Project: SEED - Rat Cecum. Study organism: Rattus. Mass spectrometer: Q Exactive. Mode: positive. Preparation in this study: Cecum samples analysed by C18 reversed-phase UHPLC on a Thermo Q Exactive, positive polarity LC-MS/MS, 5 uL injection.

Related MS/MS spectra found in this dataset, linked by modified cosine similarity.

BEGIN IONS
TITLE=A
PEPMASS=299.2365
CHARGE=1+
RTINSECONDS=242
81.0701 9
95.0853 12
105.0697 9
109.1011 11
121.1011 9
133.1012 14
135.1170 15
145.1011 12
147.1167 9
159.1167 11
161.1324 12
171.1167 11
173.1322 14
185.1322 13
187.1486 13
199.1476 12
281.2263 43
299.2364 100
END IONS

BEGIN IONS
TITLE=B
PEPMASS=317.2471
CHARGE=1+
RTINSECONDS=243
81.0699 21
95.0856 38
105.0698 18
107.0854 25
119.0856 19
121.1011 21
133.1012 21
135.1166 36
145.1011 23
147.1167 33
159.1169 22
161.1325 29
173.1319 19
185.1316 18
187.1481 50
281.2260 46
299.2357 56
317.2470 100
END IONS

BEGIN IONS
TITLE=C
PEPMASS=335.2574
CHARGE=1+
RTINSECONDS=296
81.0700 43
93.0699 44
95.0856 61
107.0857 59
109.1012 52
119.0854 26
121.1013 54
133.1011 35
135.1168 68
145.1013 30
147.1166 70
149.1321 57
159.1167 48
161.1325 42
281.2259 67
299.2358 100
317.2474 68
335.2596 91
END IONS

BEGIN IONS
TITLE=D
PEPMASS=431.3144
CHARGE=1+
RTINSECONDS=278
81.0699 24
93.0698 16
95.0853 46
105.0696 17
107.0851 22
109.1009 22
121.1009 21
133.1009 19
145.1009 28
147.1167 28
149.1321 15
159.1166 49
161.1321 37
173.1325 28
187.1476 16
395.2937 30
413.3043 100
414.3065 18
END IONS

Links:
A to B: +18.0107, +H2O
B to C: +18.0103, +H2O
B to D: +114.0673, +C6H10O2

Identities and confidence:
B: Tentative: pregnenolone (C21H32O2, [M+H]+), CC(=O)C1CCC2C3CC=C4CC(O)CCC4(C)C3CCC12C, or a close isomer.
A: Ion formula C21H31O+; adduct and structure open.
C: Formula C21H34O3, ion [M+H]+. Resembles 11-Keto-pregnanediol (CC(O)C1CCC2C3CCC4CC(O)CCC4(C)C3C(=O)CC12C) but not peak for peak; possibly an isomer.
D: Fragment formulas: 413.3043 C27H41O3+, 159.1166 C12H15+. Ion formula C27H43O4+; adduct and structure open. Estimated probability 1.00.
